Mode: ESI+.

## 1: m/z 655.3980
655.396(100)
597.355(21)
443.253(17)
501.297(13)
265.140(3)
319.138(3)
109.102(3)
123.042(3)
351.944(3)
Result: Ion C40H56NaO6+, likely [M+Na]+ of C40H56O6; structure open. Likely class: Prenol lipids. (p = 0.95). Observed at 10.9 min.
Fragment ions: 109.102: C8H13+; 123.042: C5H8NaO2+; 265.140: C13H22NaO4+; 501.297: C31H42NaO4+ loss of C9H14O2; 597.355: C37H50NaO5+ loss of C3H6O; 655.396: precursor

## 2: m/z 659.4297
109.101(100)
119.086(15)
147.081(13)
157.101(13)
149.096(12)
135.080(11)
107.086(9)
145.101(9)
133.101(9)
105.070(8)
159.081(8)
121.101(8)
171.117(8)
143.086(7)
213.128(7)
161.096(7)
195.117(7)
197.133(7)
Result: C42H58O6, seen as [M+H]+. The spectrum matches Fucoxanthin, CC(=O)OC1CC(C)(C)C(=C=CC(C)=CC=CC(C)=CC=CC=C(C)C=CC=C(C)C(=O)CC23OC2(C)CC(O)CC3(C)C)C(C)(O)C1 (MSI level 2). Observed at 11.0 min.
Fragment ions: 105.070: C8H9+; 107.086: C8H11+; 109.101: C8H13+; 119.086: C9H11+; 121.101: C9H13+; 133.101: C10H13+; 135.080: C9H11O+; 143.086: C11H11+; 145.101: C11H13+; 147.081: C10H11O+; 149.096: C10H13O+; 157.101: C12H13+; 159.081: C11H11O+; 161.096: C11H13O+; 171.117: C13H15+; 195.117: C15H15+; 197.133: C15H17+; 213.128: C15H17O+

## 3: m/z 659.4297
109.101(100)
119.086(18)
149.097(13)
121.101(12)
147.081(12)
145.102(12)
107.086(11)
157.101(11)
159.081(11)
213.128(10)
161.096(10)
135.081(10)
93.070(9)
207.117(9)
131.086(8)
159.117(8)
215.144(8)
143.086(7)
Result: C42H58O6, seen as [M+H]+. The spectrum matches Fucoxanthin, C(=CC(C)=CC=CC=C(C)C=CC=C(C)C=C=C1C(C)(C)CC(OC(C)=O)CC1(C)O)C=C(C)C(=O)CC12OC1(C)CC(O)CC2(C)C (MSI level 2). Observed at 11.1 min.
Fragment ions: 93.070: C7H9+; 107.086: C8H11+; 109.101: C8H13+; 119.086: C9H11+; 121.101: C9H13+; 131.086: C10H11+; 135.081: C9H11O+; 143.086: C11H11+; 145.102: C11H13+; 147.081: C10H11O+; 149.097: C10H13O+; 157.101: C12H13+; 159.081: C11H11O+; 159.117: C12H15+; 161.096: C11H13O+; 207.117: C16H15+; 213.128: C15H17O+; 215.144: C15H19O+

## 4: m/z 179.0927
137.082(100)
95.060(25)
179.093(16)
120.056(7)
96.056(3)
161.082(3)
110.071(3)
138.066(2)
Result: The ion is C8H11N4O+. (p = 1.00). Observed at 11.7 min.
Fragment ions: 95.060: C5H7N2+ loss of C3H4N2O; 120.056: C6H6N3+ loss of C2H5NO; 137.082: C6H9N4+ loss of C2H2O; 179.093: precursor

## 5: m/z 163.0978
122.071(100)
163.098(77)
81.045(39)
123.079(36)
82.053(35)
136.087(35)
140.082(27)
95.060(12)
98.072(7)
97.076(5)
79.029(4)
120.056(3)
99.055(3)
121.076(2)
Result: The ion is C8H11N4+. (p = 1.00). Observed at 11.7 min.
Fragment ions: 81.045: C4H5N2+ loss of C4H6N2; 95.060: C5H7N2+ loss of C3H4N2; 97.076: C5H9N2+ loss of C3H2N2; 98.072: C4H8N3+ loss of C4H3N; 122.071: C6H8N3+ loss of C2H3N; 123.079: C6H9N3+•; 136.087: C7H10N3+ loss of HCN; 163.098: precursor

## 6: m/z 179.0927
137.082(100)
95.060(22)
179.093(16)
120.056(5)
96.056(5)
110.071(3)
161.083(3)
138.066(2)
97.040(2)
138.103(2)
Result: The ion is C8H11N4O+. (p = 1.00). Observed at 11.9 min.
Fragment ions: 95.060: C5H7N2+ loss of C3H4N2O; 96.056: C4H6N3+ loss of C4H5NO; 120.056: C6H6N3+ loss of C2H5NO; 137.082: C6H9N4+ loss of C2H2O; 179.093: precursor

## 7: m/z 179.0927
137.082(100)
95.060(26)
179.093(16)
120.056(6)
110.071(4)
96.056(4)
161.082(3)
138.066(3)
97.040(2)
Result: The ion is C8H11N4O+. (p = 1.00). Observed at 12.0 min.
Fragment ions: 95.060: C5H7N2+ loss of C3H4N2O; 110.071: C5H8N3+ loss of C3H3NO; 120.056: C6H6N3+ loss of C2H5NO; 137.082: C6H9N4+ loss of C2H2O; 179.093: precursor

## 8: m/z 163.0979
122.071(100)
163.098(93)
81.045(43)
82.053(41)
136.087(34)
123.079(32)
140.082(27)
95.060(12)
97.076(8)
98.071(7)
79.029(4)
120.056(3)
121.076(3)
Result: The ion is C8H11N4+. (p = 1.00). Observed at 12.1 min.
Fragment ions: 81.045: C4H5N2+ loss of C4H6N2; 95.060: C5H7N2+ loss of C3H4N2; 97.076: C5H9N2+ loss of C3H2N2; 98.071: C4H8N3+ loss of C4H3N; 122.071: C6H8N3+ loss of C2H3N; 123.079: C6H9N3+•; 136.087: C7H10N3+ loss of HCN; 163.098: precursor

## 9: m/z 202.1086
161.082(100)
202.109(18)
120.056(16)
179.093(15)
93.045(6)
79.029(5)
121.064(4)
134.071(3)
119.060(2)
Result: The ion is C10H12N5+. (p = 1.00). Observed at 12.2 min.
Fragment ions: 79.029: C4H3N2+ loss of C6H9N3; 93.045: C5H5N2+ loss of C5H7N3; 120.056: C6H6N3+ loss of C4H6N2; 161.082: C8H9N4+ loss of C2H3N; 202.109: precursor

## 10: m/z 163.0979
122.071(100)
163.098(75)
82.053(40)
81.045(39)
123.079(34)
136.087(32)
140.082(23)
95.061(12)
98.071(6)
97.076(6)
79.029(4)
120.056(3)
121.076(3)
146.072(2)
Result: The ion is C8H11N4+. (p = 1.00). Observed at 12.2 min.
Fragment ions: 81.045: C4H5N2+ loss of C4H6N2; 95.061: C5H7N2+ loss of C3H4N2; 97.076: C5H9N2+ loss of C3H2N2; 98.071: C4H8N3+ loss of C4H3N; 122.071: C6H8N3+ loss of C2H3N; 123.079: C6H9N3+•; 136.087: C7H10N3+ loss of HCN; 163.098: precursor

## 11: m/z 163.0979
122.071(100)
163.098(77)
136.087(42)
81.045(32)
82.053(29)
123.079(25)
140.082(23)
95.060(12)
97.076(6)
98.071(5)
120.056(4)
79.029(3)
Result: The ion is C8H11N4+. (p = 1.00). Observed at 12.3 min.
Fragment ions: 81.045: C4H5N2+ loss of C4H6N2; 95.060: C5H7N2+ loss of C3H4N2; 97.076: C5H9N2+ loss of C3H2N2; 98.071: C4H8N3+ loss of C4H3N; 122.071: C6H8N3+ loss of C2H3N; 123.079: C6H9N3+•; 136.087: C7H10N3+ loss of HCN; 163.098: precursor

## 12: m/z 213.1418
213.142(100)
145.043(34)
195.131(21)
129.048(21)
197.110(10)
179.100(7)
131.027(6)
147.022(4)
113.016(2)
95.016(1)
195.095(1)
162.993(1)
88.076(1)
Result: No annotation. Observed at 13.1 min.

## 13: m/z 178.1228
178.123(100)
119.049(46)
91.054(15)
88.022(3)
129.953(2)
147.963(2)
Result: The ion is C11H16NO+. (p = 1.00). Observed at 14.6 min.
Fragment ions: 91.054: C7H7+ loss of C4H9NO; 119.049: C8H7O+ loss of C3H9N; 178.123: precursor
Chance of each structure for C11H16NO [M]+: [(E)-2-(4-hydroxyphenyl)ethenyl]-trimethylazanium, C[N+](C)(C)C=Cc1ccc(O)cc1, p=0.12; trimethyl(phenacyl)azanium, C[N+](C)(C)CC(=O)c1ccccc1, p=0.10; trimethyl-(4-methylbenzoyl)azanium, Cc1ccc(C(=O)[N+](C)(C)C)cc1, p=0.06; (2-formylphenyl)methyl-trimethylazanium, C[N+](C)(C)Cc1ccccc1C=O, p=0.05; something else, p=0.67

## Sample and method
Source given for the study: environmental samples
Instrument: Q Exactive
Preparation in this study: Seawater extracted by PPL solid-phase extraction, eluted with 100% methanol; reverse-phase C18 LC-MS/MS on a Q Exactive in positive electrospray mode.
Run details: material: seawater dissolved organic matter; extract: PPL solid-phase extraction, methanol elution; method: C18 reverse phase, positive ESI, Q Exactive
Project: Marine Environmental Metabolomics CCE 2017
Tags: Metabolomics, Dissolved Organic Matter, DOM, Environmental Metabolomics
